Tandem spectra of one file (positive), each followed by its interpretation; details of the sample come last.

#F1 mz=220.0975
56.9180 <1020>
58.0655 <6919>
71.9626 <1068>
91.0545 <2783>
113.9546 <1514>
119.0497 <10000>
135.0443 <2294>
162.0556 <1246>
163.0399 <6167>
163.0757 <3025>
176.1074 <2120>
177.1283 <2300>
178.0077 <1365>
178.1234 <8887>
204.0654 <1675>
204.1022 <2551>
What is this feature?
The ion is C12H14NO3+. Confidence 0.98. Retention 9.2 min.
Fragment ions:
- 58.0655 C3H8N+
- 91.0545 C7H7+
- 119.0497 C8H7O+
- 135.0443 C8H7O2+ loss of C4H7NO
- 162.0556 C9H8NO2+ loss of C3H6O
- 163.0399 C9H7O3+ loss of C3H7N
- 163.0757 C10H11O2+ loss of C2H3NO
- 176.1074 C11H14NO+ loss of CO2
- 204.0654 C11H10NO3+ loss of CH4

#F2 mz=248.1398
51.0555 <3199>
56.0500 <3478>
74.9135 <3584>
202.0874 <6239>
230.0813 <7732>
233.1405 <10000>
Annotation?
Unknown. Retention 8.6 min.

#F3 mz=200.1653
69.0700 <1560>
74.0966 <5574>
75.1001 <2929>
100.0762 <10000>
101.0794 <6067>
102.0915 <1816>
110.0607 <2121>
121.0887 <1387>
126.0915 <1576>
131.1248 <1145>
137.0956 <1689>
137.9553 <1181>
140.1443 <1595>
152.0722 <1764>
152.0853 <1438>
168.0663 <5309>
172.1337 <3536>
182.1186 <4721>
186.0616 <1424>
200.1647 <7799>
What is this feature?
The ion is C11H22NO2+. Confidence 0.96. Retention 8.8 min.
Fragment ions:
- 69.0700 C5H9+
- 74.0966 C4H12N+
- 100.0762 C5H10NO+
- 102.0915 C5H12NO+ loss of C6H10O
- 110.0607 C6H8NO+ loss of C5H14O
- 121.0887 C8H11N+•
- 126.0915 C7H12NO+ loss of C4H10O
- 137.0956 C9H13O+ loss of C2H9NO
- 140.1443 C9H18N+ loss of C2H4O2
- 172.1337 C9H18NO2+ loss of C2H4
- 200.1647 precursor

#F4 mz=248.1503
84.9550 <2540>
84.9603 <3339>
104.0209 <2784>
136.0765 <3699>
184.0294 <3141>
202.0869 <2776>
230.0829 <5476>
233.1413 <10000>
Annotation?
Unknown. Retention 8.6 min.

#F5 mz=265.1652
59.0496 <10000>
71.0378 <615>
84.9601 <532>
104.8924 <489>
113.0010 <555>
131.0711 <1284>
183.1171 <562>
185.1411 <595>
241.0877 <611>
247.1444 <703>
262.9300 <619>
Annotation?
Likely formula C12H24O6 ([M+H]+, ion C12H25O6+). Confidence 0.95. Retention 9.1 min.
Fragment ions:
- 59.0496 C3H7O+
- 131.0711 C6H11O3+
Ranked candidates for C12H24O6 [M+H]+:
- 15% 18-Crown-6, C1COCCOCCOCCOCCOCCO1
- 85% none of these

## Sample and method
Mass spectrometer: Q Exactive
Preparation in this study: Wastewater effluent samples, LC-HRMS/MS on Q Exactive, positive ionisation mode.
Method: positive mode LC-MS/MS Q Exactive
Material: wastewater effluent
Project: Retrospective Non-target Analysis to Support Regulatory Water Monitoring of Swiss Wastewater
